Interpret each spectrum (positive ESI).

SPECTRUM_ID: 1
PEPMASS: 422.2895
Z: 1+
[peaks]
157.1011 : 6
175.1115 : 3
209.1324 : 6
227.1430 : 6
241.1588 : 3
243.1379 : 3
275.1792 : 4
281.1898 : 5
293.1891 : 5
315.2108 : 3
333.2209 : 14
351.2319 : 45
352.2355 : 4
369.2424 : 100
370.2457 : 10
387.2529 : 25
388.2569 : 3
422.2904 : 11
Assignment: Main product ions: 369.2424 C24H33O3+, 351.2319 C24H31O2+. Ion C24H40NO5+, likely [M+NH4]+ of C24H36O5; structure open. (p = 0.98). Observed at 4.6 min.
Chance of each structure for C24H36O5 [M+NH4]+: 0.21 12alpha-hydroxy-3,7-diketocholanic acid, CC(CCC(=O)O)C1CCC2C3C(=O)CC4CC(=O)CCC4(C)C3CC(O)C12C; 0.05 6,7-diketolithocholic acid, CC(CCC(=O)O)C1CCC2C3C(=O)C(=O)C4CC(O)CCC4(C)C3CCC12C; 0.03 CC(CCC(=O)O)C1CCC2C3CC(=O)C4=CC(O)CCC4(C)C3CC(O)C12C; 0.71 not listed

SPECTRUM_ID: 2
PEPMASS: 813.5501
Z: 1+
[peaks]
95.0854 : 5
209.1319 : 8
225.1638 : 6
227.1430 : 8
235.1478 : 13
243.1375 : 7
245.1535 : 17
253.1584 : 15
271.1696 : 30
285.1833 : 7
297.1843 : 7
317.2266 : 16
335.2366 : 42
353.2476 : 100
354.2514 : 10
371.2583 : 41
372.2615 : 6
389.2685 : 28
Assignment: Composition C48H77O10+; not identified further. (p = 1.00). Observed at 4.6 min.
Chance of each structure for C24H38O5 [2M+H]+: 0.30 3-alpha-7-beta-12-keto, CC(CCC(=O)O)C1CCC2C3C(O)CC4CC(O)CCC4(C)C3CC(=O)C12C; 0.70 not listed

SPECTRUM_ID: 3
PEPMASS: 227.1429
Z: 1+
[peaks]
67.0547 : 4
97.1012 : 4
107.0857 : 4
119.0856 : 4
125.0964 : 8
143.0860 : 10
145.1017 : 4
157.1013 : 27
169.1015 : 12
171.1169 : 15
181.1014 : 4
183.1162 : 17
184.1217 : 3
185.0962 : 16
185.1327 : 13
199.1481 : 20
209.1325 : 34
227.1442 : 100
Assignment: Peaks explained: 209.1325 C16H17+, 199.1481 C15H19+, 185.0962 C13H13O+, 183.1162 C14H15+, 171.1169 C13H15+, 157.1013 C12H13+. Composition C16H19O+; not identified further. (p = 1.00). Observed at 4.6 min.

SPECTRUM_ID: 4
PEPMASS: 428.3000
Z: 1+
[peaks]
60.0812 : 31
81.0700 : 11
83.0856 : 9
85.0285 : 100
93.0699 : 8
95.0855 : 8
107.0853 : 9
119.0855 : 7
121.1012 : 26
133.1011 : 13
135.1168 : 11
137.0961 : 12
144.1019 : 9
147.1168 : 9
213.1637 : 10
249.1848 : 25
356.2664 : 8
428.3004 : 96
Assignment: Main product ions: 249.1848 C16H25O2+, 137.0961 C9H13O+, 133.1011 C10H13+, 121.1012 C9H13+, 85.0285 C4H5O2+, 60.0812 C3H10N+. Level 3: CAR 16:2;O2 | C23H41NO6 | [M+H]+. Only the carbons, unsaturation and extra oxygens of the chain are known. Observed at 4.7 min.

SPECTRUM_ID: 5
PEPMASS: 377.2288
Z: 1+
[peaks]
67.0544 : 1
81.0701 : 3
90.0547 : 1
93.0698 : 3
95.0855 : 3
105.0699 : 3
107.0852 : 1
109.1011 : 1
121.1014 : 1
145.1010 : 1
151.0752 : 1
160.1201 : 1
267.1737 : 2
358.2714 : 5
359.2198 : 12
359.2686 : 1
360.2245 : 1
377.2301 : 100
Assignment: Peaks explained: 359.2198 C20H32NaO4+, 267.1737 C19H23O+, 105.0699 C8H9+, 95.0855 C7H11+, 93.0698 C7H9+, 81.0701 C6H9+. Ion C20H34NaO5+, likely [M+Na]+ of C20H34O5; structure open. (p = 0.94). Observed at 4.7 min.
Chance of each structure for C20H34O5 [M+Na]+: 0.30 dinoprost, CCCCCC(O)C=CC1C(O)CC(O)C1CC=CCCCC(=O)O; 0.06 5-F2c-IsoP, CCCCCC=CCC1C(O)CC(O)C1C=CC(O)CCCC(=O)O; 0.64 not listed

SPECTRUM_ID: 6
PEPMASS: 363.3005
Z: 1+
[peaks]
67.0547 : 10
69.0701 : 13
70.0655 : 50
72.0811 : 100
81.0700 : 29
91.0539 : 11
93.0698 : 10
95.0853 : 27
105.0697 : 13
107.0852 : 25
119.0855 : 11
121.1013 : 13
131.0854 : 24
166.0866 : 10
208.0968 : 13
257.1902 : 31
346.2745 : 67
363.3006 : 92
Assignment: Main product ions: 346.2745 C22H36NO2+, 72.0811 C4H10N+. Best ion formula, uncertain: C22H39N2O2+. (p = 0.76). Observed at 4.8 min.

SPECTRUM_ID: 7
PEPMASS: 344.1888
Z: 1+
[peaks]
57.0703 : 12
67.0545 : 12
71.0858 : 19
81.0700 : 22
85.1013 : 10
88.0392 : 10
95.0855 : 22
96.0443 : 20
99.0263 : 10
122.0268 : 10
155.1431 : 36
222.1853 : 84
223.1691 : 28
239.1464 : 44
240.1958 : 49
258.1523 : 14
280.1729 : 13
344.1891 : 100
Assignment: Fragment formulas: 240.1958 C14H26NO2+, 239.1464 C14H23OS+, 223.1691 C14H23O2+, 222.1853 C14H24NO+, 155.1431 C10H19O+, 81.0700 C6H9+. Ion C17H30NO4S+, likely [M+H]+ of C17H29NO4S; structure open. (p = 0.77). Observed at 4.8 min.

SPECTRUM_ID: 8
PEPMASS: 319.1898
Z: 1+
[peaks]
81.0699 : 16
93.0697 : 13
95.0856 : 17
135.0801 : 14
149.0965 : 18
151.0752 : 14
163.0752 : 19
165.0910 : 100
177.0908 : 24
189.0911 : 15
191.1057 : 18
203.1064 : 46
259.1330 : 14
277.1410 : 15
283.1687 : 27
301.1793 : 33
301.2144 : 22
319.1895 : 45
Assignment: Peaks explained: 301.1793 C19H25O3+, 283.1687 C19H23O2+, 203.1064 C13H15O2+, 165.0910 C10H13O2+. Composition C19H27O4+; not identified further. (p = 1.00). Observed at 4.8 min.

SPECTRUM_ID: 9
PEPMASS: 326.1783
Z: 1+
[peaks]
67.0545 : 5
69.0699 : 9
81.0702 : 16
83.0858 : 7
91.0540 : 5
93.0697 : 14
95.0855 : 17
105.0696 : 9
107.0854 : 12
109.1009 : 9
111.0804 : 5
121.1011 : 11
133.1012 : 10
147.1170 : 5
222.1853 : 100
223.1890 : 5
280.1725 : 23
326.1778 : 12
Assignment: Composition C17H28NO3S+; not identified further. Another ion of the same compound would help confirm this. (p = 0.95). Observed at 4.8 min.

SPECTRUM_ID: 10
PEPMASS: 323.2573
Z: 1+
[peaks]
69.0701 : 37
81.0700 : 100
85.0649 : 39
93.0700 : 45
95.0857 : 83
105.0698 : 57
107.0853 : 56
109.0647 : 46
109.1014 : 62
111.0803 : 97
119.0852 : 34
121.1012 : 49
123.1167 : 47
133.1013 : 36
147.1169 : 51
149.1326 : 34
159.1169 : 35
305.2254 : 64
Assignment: Assigned ions: 111.0803 C7H11O+, 95.0857 C7H11+, 81.0700 C6H9+. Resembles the [M+H]+ spectrum of FA 18:4 ethyl ester (m/z 305.2475); the precursor differs by +H2O. Ion formula C20H35O3+. The scaffold is a hypothesis. Observed at 4.8 min.

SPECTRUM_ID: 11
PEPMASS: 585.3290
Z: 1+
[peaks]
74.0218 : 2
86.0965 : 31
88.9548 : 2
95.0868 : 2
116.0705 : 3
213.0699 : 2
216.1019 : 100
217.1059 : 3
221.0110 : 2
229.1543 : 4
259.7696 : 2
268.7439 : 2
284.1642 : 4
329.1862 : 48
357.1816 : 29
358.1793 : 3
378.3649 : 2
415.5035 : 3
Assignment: No confident match or formula. Observed at 4.8 min.

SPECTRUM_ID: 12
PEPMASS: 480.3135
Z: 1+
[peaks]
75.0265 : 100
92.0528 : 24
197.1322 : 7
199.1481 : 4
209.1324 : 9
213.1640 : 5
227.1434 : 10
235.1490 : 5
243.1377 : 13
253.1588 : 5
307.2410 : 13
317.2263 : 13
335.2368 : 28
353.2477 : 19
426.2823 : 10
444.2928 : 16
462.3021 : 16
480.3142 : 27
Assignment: Assigned ions: 353.2477 C24H33O2+, 335.2368 C24H31O+, 92.0528 C3H10NS+, 75.0265 C3H7S+. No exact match. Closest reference: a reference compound, CSCCNC1CCC2(C)C(C1)CC(O)C1C2CC(O)C2(C)C(C(C)CCC(=O)O)CCC12 ([M+H]+ 482.3299), shifted by -2.0157 (-H2). That gives C27H45NO4S ([M+H]+). The link is tentative. Observed at 4.8 min.

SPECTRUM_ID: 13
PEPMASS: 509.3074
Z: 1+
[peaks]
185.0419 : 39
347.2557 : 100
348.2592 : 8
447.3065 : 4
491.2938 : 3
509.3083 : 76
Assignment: Assigned ions: 347.2557 C20H36NaO3+, 185.0419 C6H10NaO5+. Ion C26H46NaO8+, likely [M+Na]+ of C26H46O8; structure open. Likely class: Prenol lipids. (p = 0.98). Observed at 4.8 min.

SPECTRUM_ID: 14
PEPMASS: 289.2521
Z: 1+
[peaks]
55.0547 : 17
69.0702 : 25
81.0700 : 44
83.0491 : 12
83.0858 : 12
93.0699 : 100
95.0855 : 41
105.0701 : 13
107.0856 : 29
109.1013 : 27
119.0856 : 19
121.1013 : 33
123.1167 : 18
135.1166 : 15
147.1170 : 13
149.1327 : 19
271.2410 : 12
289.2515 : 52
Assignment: Peaks explained: 121.1013 C9H13+, 95.0855 C7H11+, 93.0699 C7H9+, 81.0700 C6H9+. Composition C20H33O+; not identified further. (p = 1.00). Observed at 4.9 min.

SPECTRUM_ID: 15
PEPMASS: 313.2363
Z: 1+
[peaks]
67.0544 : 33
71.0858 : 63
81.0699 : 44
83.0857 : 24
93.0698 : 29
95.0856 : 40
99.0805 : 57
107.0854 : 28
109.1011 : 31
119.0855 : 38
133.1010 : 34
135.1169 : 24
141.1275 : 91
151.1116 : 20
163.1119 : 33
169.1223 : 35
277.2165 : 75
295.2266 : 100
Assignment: Main product ions: 295.2266 C18H31O3+, 277.2165 C18H29O2+, 99.0805 C6H11O+, 95.0856 C7H11+, 81.0699 C6H9+, 71.0858 C5H11+. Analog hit: FA 18:2;O | [M+H]+ | delta +15.9949 | +O. Formula C18H32O4, [M+H]+. The link is tentative. Observed at 4.9 min.

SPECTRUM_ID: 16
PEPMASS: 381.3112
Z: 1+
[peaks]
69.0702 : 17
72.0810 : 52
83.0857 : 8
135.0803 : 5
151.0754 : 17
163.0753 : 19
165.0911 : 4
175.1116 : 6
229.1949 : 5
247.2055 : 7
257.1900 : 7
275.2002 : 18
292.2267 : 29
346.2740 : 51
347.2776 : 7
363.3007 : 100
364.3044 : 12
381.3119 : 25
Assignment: Fragments: 363.3007 C22H39N2O2+, 346.2740 C22H36NO2+, 292.2267 C18H30NO2+, 163.0753 C10H11O2+, 72.0810 C4H10N+, 69.0702 C5H9+. Ion C22H41N2O3+, likely [M+H]+ of C22H40N2O3; structure open. (p = 0.94). Observed at 4.9 min.

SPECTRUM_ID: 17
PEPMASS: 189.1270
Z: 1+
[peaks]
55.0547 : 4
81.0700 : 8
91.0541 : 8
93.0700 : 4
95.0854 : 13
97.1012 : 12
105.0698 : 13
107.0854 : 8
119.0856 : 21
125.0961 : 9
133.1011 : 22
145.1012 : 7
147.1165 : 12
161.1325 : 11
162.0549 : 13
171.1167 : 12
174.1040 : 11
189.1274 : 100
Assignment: Main product ions: 133.1011 C10H13+, 119.0856 C9H11+, 105.0698 C8H9+, 95.0854 C7H11+. Composition C13H17O+; not identified further. (p = 1.00). Observed at 4.9 min.

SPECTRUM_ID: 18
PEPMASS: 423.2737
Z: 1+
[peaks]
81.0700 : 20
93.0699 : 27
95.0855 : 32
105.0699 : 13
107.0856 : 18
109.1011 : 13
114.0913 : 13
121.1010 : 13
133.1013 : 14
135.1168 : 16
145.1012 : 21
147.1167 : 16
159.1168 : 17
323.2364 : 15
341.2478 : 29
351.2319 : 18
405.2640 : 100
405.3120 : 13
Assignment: Assigned ions: 405.2640 C24H37O5+, 341.2478 C23H33O2+, 145.1012 C11H13+, 95.0855 C7H11+, 93.0699 C7H9+, 81.0700 C6H9+. Ion C24H39O6+, likely [M+H]+ of C24H38O6; structure open. (p = 0.94). Observed at 4.9 min.

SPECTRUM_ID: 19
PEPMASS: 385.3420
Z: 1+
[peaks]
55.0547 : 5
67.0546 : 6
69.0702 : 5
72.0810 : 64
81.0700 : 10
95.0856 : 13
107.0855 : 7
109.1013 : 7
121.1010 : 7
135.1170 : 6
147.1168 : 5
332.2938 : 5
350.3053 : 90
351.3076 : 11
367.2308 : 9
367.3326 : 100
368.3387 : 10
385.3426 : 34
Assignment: Peaks explained: 367.3326 C22H43N2O2+, 350.3053 C22H40NO2+, 72.0810 C4H10N+. Ion C22H45N2O3+, likely [M+H]+ of C22H44N2O3; structure open. (p = 0.97). Observed at 4.9 min.

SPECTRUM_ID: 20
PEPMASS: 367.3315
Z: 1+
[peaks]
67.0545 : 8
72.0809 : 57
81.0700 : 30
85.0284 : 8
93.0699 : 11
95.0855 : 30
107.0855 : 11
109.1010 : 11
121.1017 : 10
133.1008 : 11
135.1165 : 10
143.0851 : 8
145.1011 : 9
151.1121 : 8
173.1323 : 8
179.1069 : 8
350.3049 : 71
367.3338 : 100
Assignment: Fragments: 350.3049 C22H40NO2+, 72.0809 C4H10N+. Composition C22H43N2O2+; not identified further. (p = 0.94). Observed at 4.9 min.

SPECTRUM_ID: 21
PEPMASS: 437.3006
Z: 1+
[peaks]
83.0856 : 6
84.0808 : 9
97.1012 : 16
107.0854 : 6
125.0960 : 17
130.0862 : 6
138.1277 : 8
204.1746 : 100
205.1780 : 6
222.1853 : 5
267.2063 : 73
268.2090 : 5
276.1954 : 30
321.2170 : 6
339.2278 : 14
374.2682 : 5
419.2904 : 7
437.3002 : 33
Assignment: Peaks explained: 276.1954 C17H26NO2+, 267.2063 C15H27N2O2+, 204.1746 C14H22N+, 125.0960 C8H13O+. Best ion formula, uncertain: C24H41N2O5+. (p = 0.64). Observed at 4.9 min.

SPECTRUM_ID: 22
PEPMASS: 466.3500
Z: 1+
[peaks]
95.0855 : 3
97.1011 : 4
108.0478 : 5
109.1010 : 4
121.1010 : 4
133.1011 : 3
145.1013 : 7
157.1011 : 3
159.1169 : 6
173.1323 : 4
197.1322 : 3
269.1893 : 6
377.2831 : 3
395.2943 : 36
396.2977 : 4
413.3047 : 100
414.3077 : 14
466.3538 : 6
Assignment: Assigned ions: 413.3047 C27H41O3+, 395.2943 C27H39O2+, 145.1013 C11H13+. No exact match. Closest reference: trihydroxycholestanoic acid, CC(CCCC(C)C1CCC2C3C(O)CC4CC(O)CCC4(C)C3CC(O)C12C)C(=O)O ([M+NH4]+ 468.3684), shifted by -2.0157 (-H2). Ion C27H48NO5+, neutral C27H44O5. Reads as two fewer hydrogens (one more ring or double bond). The formula is firmer than the structure. Observed at 4.9 min.

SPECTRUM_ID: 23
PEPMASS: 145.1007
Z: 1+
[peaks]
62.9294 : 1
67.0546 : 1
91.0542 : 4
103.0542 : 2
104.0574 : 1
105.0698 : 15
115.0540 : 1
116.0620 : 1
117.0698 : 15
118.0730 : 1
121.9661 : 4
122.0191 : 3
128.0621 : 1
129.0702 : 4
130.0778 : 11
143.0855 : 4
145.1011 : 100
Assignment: Peaks explained: 117.0698 C9H9+, 105.0698 C8H9+, 91.0542 C7H7+. Composition C11H13+; not identified further. May be an in-source fragment. (p = 1.00). Observed at 4.9 min.

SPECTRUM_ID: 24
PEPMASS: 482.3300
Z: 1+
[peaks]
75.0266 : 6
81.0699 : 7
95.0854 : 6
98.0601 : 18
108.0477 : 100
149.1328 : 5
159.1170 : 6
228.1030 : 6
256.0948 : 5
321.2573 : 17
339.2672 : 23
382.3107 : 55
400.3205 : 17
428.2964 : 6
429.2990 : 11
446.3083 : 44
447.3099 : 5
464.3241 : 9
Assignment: Assigned ions: 446.3083 C27H44NO2S+, 382.3107 C26H40NO+, 108.0477 C3H10NOS+. Ion C27H48NO4S+, likely [M+H]+ of C27H47NO4S; structure open. (p = 0.93). Observed at 4.9 min.
Chance of each structure for C27H47NO4S [M+H]+: 0.16 CC(CCC(=O)NCCS(C)=O)C1CCC2C3C(O)CC4CC(O)CCC4(C)C3CCC12C; 0.15 CC(CCC(=O)NCCS(C)=O)C1CCC2C3CCC4CC(O)CCC4(C)C3CC(O)C12C; 0.03 CC(CCC(=O)NCCS(C)=O)C1CCC2C3CC(O)C4CC(O)CCC4(C)C3CCC12C (in silico); 0.66 not listed

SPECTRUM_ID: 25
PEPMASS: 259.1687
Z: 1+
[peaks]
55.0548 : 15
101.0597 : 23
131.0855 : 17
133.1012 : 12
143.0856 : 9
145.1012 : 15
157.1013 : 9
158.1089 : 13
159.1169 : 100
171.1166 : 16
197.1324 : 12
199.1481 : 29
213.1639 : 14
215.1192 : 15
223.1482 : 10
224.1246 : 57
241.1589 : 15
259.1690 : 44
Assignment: Main product ions: 199.1481 C15H19+, 171.1166 C13H15+, 159.1169 C12H15+, 145.1012 C11H13+, 131.0855 C10H11+, 101.0597 C5H9O2+. Composition C17H23O2+; not identified further. (p = 0.99). Observed at 5.0 min.

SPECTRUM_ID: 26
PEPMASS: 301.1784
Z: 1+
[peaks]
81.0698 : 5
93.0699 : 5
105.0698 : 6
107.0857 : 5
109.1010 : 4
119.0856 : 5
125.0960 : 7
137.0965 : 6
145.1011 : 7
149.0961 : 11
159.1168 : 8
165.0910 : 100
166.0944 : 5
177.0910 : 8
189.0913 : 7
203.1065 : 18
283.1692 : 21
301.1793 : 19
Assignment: Fragment formulas: 283.1692 C19H23O2+, 165.0910 C10H13O2+. Composition C19H25O3+; not identified further. (p = 0.96). Observed at 5.0 min.

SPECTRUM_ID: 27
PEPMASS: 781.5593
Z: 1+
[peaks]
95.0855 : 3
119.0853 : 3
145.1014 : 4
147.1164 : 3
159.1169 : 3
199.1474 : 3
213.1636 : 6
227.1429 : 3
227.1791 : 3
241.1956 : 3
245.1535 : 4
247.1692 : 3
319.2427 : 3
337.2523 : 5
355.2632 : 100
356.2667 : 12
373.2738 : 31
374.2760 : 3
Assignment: Composition C48H77O8+; not identified further. (p = 1.00). Observed at 5.0 min.

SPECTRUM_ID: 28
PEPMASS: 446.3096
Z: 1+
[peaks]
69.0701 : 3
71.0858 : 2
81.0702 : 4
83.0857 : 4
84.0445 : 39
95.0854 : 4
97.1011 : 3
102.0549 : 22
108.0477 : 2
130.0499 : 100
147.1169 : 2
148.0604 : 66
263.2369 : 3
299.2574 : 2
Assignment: Fragment formulas: 148.0604 C5H10NO4+, 130.0499 C5H8NO3+. Ion C23H44NO7+, likely [M+H]+ of C23H43NO7; structure open. (p = 1.00). Observed at 5.0 min.
Chance of each structure for C23H43NO7 [M+H]+: 0.06 CCCCCCCCC(O)C(O)CCCCCCCC(=O)NC(CCC(=O)O)C(=O)O (in silico); 0.05 O=C(O)CCC(NC(=O)CC(O)CCCCCCCCCCCCCCCO)C(=O)O (in silico); 0.05 CCCCCC(OC(=O)CCC(N)C(=O)O)C(O)CCCCCCCCCCC(=O)O; 0.84 not listed

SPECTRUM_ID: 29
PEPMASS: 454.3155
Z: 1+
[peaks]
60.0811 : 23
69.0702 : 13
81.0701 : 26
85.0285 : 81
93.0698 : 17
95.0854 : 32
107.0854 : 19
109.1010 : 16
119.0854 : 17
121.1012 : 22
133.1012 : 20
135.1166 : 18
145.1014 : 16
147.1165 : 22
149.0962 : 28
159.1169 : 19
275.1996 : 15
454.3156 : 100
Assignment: Fragments: 149.0962 C10H13O+, 121.1012 C9H13+, 95.0854 C7H11+, 85.0285 C4H5O2+, 81.0701 C6H9+, 60.0811 C3H10N+. [M+H]+ of CAR 18:3;O2, C25H43NO6 (rule-based lipid annotation). Observed at 5.0 min.

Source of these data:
Species: Homo sapiens
Mass spectrometer: Q Exactive
Preparation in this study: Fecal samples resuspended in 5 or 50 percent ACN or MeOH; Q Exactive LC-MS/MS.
Sample metadata: extract: 5% methanol; material: feces
Project: Fecal characterization test dataset
